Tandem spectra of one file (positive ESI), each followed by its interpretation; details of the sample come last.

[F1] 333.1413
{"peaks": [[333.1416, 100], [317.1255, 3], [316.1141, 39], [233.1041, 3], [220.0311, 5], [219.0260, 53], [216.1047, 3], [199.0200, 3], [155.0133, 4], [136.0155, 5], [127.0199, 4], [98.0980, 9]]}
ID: Level 3: C15H19F3N2O3 | [M+H]+ | Flecainide meta-O-dealkylated or isomer | O=C(NCC1CCCCN1)c1cc(O)ccc1OCC(F)(F)F. Observed at 3.0 min.
Peaks:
m/z 333.1416 C15H20F3N2O3+ (precursor)
m/z 316.1141 C15H17F3NO3+ (loss of NH3)
m/z 219.0260 C9H6F3O3+
m/z 199.0200 C9H5F2O3+

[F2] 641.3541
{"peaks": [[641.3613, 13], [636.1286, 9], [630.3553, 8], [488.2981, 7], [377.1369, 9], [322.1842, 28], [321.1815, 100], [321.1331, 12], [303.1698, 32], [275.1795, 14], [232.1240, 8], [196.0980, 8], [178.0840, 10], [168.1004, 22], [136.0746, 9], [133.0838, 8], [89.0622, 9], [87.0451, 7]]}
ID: Composition C34H49N4O8+; not identified further. Another ion of the same compound would help confirm this. Observed at 3.7 min.
Peaks:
m/z 641.3613 C34H49N4O8+ (precursor)
m/z 321.1815 C17H25N2O4+
m/z 303.1698 C17H23N2O3+
m/z 275.1795 C21H23+
m/z 168.1004 C7H12N4O+•

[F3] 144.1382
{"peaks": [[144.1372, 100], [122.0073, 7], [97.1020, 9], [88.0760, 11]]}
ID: Ion C8H18NO+, likely [M+H]+ of C8H17NO; structure open. Observed at 4.0 min.
Possible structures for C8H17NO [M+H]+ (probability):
Octanamide, CCCCCCCC(N)=O (16%)
not listed (84%)
Peaks:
m/z 144.1372 C8H18NO+ (precursor)
m/z 97.1020 C7H13+ (loss of CH5NO)
m/z 88.0760 C4H10NO+ (loss of C4H8)

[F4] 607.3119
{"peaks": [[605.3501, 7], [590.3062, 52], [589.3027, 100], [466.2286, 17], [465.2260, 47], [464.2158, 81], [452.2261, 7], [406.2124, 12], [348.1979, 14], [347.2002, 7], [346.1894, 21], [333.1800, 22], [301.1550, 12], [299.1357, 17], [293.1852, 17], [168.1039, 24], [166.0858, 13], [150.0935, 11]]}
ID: Ion C33H43N4O7+, likely [M+H]+ of C33H42N4O7; structure open. Class: Tetrapyrroles and derivatives. Observed at 4.4 min.
Peaks:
m/z 589.3027 C33H41N4O6+ (loss of H2O)
m/z 465.2260 C28H33O6+
m/z 464.2158 C26H30N3O5+
m/z 406.2124 C24H28N3O3+
m/z 347.2002 C24H27O2+
m/z 346.1894 C22H24N3O+
m/z 333.1800 C18H25N2O4+
m/z 301.1550 C17H21N2O3+
m/z 299.1357 C12H19N4O5+
m/z 293.1852 C16H25N2O3+
m/z 166.0858 C9H12NO2+

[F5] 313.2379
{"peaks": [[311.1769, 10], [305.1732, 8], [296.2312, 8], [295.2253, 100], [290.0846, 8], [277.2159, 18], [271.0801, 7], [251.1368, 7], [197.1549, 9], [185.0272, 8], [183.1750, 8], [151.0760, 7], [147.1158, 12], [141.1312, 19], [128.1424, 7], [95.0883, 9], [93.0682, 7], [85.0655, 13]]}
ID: Composition C18H33O4+; not identified further. Observed at 4.7 min.
Peaks:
m/z 295.2253 C18H31O3+ (loss of H2O)
m/z 277.2159 C18H29O2+ (loss of 2 H2O)
m/z 183.1750 C12H23O+
m/z 151.0760 C9H11O2+
m/z 147.1158 C11H15+
m/z 85.0655 C5H9O+

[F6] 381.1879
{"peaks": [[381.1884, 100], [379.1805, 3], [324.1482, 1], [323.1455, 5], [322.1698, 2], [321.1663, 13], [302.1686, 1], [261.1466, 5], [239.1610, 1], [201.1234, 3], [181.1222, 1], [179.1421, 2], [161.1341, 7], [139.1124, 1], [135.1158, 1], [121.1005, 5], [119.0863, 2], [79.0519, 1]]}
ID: Ion C18H30NaO7+, likely [M+Na]+ of C18H30O7; structure open. Class: Carboxylic acids and derivatives. Observed at 4.8 min.
Possible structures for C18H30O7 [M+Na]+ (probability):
2-[6-(2,4-diacetyloxybutyl)-3-methyloxan-2-yl]ethyl acetate, CC(=O)OCCC(CC1CCC(C)C(CCOC(C)=O)O1)OC(C)=O (18%)
not listed (82%)
Peaks:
m/z 381.1884 C18H30NaO7+ (precursor)
m/z 323.1455 C15H24NaO6+ (loss of C3H6O)
m/z 321.1663 C16H26NaO5+ (loss of C2H4O2)
m/z 261.1466 C14H22NaO3+
m/z 239.1610 C12H24NaO3+
m/z 181.1222 C11H17O2+
m/z 179.1421 C12H19O+
m/z 139.1124 C9H15O+
m/z 135.1158 C10H15+
m/z 121.1005 C9H13+
m/z 119.0863 C9H11+

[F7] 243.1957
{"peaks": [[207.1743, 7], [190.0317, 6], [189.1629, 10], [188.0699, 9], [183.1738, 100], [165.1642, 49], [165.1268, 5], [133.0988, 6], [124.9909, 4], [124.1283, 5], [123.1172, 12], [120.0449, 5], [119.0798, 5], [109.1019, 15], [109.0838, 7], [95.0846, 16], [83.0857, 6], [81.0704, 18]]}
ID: Composition C14H27O3+; not identified further. Observed at 4.8 min.
Peaks:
m/z 207.1743 C14H23O+ (loss of 2 H2O)
m/z 189.1629 C14H21+ (loss of 3 H2O)
m/z 183.1738 C12H23O+ (loss of C2H4O2)
m/z 165.1642 C12H21+ (loss of C2H6O3)
m/z 165.1268 C11H17O+ (loss of C3H10O2)
m/z 123.1172 C9H15+
m/z 109.1019 C8H13+
m/z 95.0846 C7H11+
m/z 83.0857 C6H11+
m/z 81.0704 C6H9+

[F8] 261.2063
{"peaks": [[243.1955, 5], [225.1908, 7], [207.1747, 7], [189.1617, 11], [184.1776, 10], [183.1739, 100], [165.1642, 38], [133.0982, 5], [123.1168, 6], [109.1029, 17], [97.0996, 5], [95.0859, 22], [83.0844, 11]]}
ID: Ion C14H29O4+, likely [M+H]+ of C14H28O4; structure open. Observed at 4.8 min.
Possible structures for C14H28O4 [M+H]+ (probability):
3,11-dihydroxy-6,8-dimethyldodecanoic acid, CC(O)CCC(C)CC(C)CCC(O)CC(=O)O (17%)
3,14-dihydroxymyristic acid, O=C(O)CC(O)CCCCCCCCCCCO (7%)
CCCCCCCCCC(O)CC(O)CC(=O)O (in silico) (6%)
Ipurolic acid, CCCC(O)CCCCCCCC(O)CC(=O)O (4%)
3,5-dihydroxy-6,8,8-trimethylundecanoic acid, CCCC(C)(C)CC(C)C(O)CC(O)CC(=O)O (3%)
not listed (63%)
Peaks:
m/z 243.1955 C14H27O3+ (loss of H2O)
m/z 207.1747 C14H23O+ (loss of 3 H2O)
m/z 183.1739 C12H23O+ (loss of C2H6O3)
m/z 165.1642 C12H21+ (loss of C2H8O4)
m/z 123.1168 C9H15+
m/z 95.0859 C7H11+

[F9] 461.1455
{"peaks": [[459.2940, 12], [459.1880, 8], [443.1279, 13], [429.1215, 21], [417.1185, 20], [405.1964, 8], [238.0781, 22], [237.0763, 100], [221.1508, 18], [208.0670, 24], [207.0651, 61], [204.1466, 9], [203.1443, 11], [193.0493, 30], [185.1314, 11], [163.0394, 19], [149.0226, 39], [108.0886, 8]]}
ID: Ion C23H25O10+, likely [M+H]+ of C23H24O10; structure open. Class: Carboxylic acids and derivatives. Observed at 4.8 min.
Possible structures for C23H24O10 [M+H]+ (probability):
COC(=O)c1ccc(C(=O)OCCOCCOC(=O)c2ccc(C(=O)OCCO)cc2)cc1 (in silico) (12%)
COCCOC(=O)c1ccc(C(=O)OCCOC(=O)c2ccc(C(=O)OCCO)cc2)cc1 (4%)
not listed (84%)
Peaks:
m/z 417.1185 C21H21O9+ (loss of C2H4O)
m/z 237.0763 C12H13O5+
m/z 207.0651 C11H11O4+
m/z 193.0493 C10H9O4+
m/z 185.1314 C14H17+
m/z 163.0394 C9H7O3+
m/z 149.0226 C8H5O3+

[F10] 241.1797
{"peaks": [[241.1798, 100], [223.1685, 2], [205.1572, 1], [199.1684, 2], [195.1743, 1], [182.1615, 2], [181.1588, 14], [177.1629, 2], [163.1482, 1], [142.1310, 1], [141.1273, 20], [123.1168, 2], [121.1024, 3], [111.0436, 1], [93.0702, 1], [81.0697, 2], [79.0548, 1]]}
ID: Composition C14H25O3+; not identified further. Observed at 5.0 min.
Peaks:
m/z 241.1798 C14H25O3+ (precursor)
m/z 223.1685 C14H23O2+ (loss of H2O)
m/z 199.1684 C12H23O2+ (loss of C2H2O)
m/z 195.1743 C13H23O+ (loss of CH2O2)
m/z 181.1588 C12H21O+ (loss of C2H4O2)
m/z 177.1629 C13H21+ (loss of CH2O2 + H2O)
m/z 163.1482 C12H19+ (loss of C2H6O3)
m/z 141.1273 C9H17O+
m/z 123.1168 C9H15+
m/z 111.0436 C6H7O2+
m/z 93.0702 C7H9+
m/z 81.0697 C6H9+
m/z 79.0548 C6H7+

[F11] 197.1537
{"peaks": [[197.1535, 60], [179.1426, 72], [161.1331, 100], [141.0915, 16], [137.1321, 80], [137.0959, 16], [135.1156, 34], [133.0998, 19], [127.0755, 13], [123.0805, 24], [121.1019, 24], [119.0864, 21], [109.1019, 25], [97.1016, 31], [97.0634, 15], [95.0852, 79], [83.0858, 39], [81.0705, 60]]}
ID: Composition C12H21O2+; not identified further. Observed at 5.3 min.
Peaks:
m/z 197.1535 C12H21O2+ (precursor)
m/z 179.1426 C12H19O+ (loss of H2O)
m/z 161.1331 C12H17+ (loss of 2 H2O)
m/z 141.0915 C8H13O2+ (loss of C4H8)
m/z 137.1321 C10H17+ (loss of C2H4O2)
m/z 137.0959 C9H13O+ (loss of C3H8O)
m/z 127.0755 C7H11O2+ (loss of C5H10)
m/z 123.0805 C8H11O+ (loss of C4H10O)
m/z 121.1019 C9H13+ (loss of C3H8O2)
m/z 119.0864 C9H11+ (loss of C3H10O2)
m/z 109.1019 C8H13+ (loss of C4H8O2)
m/z 97.1016 C7H13+
m/z 95.0852 C7H11+
m/z 83.0858 C6H11+
m/z 81.0705 C6H9+

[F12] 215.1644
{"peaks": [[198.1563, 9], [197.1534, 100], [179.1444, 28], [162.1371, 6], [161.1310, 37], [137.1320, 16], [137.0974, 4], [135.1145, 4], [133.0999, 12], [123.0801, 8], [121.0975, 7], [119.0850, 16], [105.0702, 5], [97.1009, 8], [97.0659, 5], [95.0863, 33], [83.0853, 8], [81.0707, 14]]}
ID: Composition C12H23O3+; not identified further. Another ion of the same compound would help confirm this. Observed at 5.3 min.
Peaks:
m/z 197.1534 C12H21O2+ (loss of H2O)
m/z 137.1320 C10H17+ (loss of C2H6O3)
m/z 119.0850 C9H11+ (loss of C3H12O3)
m/z 105.0702 C8H9+
m/z 97.1009 C7H13+
m/z 95.0863 C7H11+
m/z 83.0853 C6H11+
m/z 81.0707 C6H9+

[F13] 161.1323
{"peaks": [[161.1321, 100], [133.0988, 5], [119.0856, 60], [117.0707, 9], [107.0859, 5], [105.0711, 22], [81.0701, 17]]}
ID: Composition C12H17+; not identified further. Observed at 5.3 min.
Peaks:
m/z 161.1321 C12H17+ (precursor)
m/z 119.0856 C9H11+ (loss of C3H6)
m/z 117.0707 C9H9+ (loss of C3H8)
m/z 107.0859 C8H11+ (loss of C4H6)
m/z 81.0701 C6H9+ (loss of C6H8)

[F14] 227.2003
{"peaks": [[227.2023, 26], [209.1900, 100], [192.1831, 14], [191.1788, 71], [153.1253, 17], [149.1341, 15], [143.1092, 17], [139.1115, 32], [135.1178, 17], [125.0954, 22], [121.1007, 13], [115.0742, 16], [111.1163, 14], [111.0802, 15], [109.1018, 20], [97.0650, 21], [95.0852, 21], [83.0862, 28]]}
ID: Composition C14H27O2+; not identified further. Observed at 5.5 min.
Peaks:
m/z 227.2023 C14H27O2+ (precursor)
m/z 209.1900 C14H25O+ (loss of H2O)
m/z 191.1788 C14H23+ (loss of 2 H2O)
m/z 139.1115 C9H15O+ (loss of C5H12O)
m/z 125.0954 C8H13O+
m/z 121.1007 C9H13+
m/z 111.1163 C8H15+
m/z 111.0802 C7H11O+
m/z 109.1018 C8H13+
m/z 97.0650 C6H9O+
m/z 95.0852 C7H11+
m/z 83.0862 C6H11+

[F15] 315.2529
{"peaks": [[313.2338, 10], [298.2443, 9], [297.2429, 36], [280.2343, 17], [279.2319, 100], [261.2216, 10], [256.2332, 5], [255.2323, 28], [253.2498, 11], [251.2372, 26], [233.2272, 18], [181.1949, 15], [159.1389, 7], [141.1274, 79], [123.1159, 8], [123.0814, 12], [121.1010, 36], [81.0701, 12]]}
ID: Ion C18H35O4+, likely [M+H]+ of C18H34O4; structure open. Observed at 5.9 min.
Peaks:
m/z 297.2429 C18H33O3+ (loss of H2O)
m/z 279.2319 C18H31O2+ (loss of 2 H2O)
m/z 261.2216 C18H29O+ (loss of 3 H2O)
m/z 255.2323 C16H31O2+ (loss of C2H4O2)
m/z 251.2372 C17H31O+ (loss of CH2O2 + H2O)
m/z 233.2272 C17H29+ (loss of CH6O4)
m/z 181.1949 C13H25+
m/z 141.1274 C9H17O+
m/z 123.1159 C9H15+
m/z 121.1010 C9H13+
m/z 81.0701 C6H9+

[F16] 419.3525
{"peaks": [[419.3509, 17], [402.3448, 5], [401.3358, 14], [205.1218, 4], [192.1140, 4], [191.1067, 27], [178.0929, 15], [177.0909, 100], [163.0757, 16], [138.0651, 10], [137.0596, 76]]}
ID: Ion C27H47O3+, likely [M+H]+ of C27H46O3; structure open. Class: Prenol lipids. Observed at 7.7 min.
Possible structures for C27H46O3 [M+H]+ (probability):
Cc1cc(O)cc2c1OC(C)(CCCC(C)CCCC(C)CCCC(C)CO)CC2 (49%)
not listed (51%)
Peaks:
m/z 419.3509 C27H47O3+ (precursor)
m/z 205.1218 C13H17O2+
m/z 191.1067 C12H15O2+
m/z 177.0909 C11H13O2+
m/z 163.0757 C10H11O2+
m/z 137.0596 C8H9O2+

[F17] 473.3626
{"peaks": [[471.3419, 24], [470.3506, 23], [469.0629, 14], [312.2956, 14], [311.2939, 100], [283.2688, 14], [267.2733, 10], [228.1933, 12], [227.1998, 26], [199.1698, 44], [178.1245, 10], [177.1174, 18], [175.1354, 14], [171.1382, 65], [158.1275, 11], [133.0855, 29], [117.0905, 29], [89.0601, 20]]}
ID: Composition C30H49O4+; not identified further. Observed at 7.9 min.
Peaks:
m/z 311.2939 C20H39O2+
m/z 227.1998 C14H27O2+
m/z 199.1698 C12H23O2+
m/z 171.1382 C10H19O2+
m/z 117.0905 C6H13O2+

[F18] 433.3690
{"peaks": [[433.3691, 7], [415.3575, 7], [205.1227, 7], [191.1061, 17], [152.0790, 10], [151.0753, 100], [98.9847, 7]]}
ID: Composition C28H49O3+; not identified further. Class: Prenol lipids. Observed at 7.9 min.
Peaks:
m/z 433.3691 C28H49O3+ (precursor)
m/z 415.3575 C28H47O2+ (loss of H2O)
m/z 205.1227 C13H17O2+
m/z 191.1061 C12H15O2+
m/z 151.0753 C9H11O2+

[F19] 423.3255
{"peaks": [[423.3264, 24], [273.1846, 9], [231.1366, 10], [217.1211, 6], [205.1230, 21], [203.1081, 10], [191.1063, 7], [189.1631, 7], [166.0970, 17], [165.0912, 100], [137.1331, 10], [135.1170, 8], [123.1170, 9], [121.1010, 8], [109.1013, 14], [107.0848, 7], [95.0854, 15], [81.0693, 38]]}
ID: Composition C29H43O2+; not identified further. Class: Prenol lipids. Observed at 8.7 min.
Possible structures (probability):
Vatiquinone, CC(C)=CCCC(C)=CCCC(C)=CCCC(C)(O)CCC1=C(C)C(=O)C(C)=C(C)C1=O as [M+H-H2O]+ (30%)
CC(C)=CCCC(C)=CC=CC(C)=CCCC1(C)CCc2c(C)c(O)c(C)c(C)c2O1 as [M+H]+ (10%)
not listed (60%)
Peaks:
m/z 423.3264 C29H43O2+ (precursor)
m/z 273.1846 C18H25O2+
m/z 231.1366 C15H19O2+
m/z 217.1211 C14H17O2+
m/z 205.1230 C13H17O2+
m/z 191.1063 C12H15O2+
m/z 189.1631 C14H21+
m/z 165.0912 C10H13O2+
m/z 137.1331 C10H17+
m/z 135.1170 C10H15+
m/z 123.1170 C9H15+
m/z 121.1010 C9H13+
m/z 109.1013 C8H13+
m/z 107.0848 C8H11+
m/z 95.0854 C7H11+
m/z 81.0693 C6H9+

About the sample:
Species: Homo sapiens
MS platform: maXis impact HD
Run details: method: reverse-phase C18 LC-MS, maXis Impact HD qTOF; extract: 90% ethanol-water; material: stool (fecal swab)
Dataset: American Gut Phase 1 - Metabolomics
Tags: human, stool, fecal, metabolome
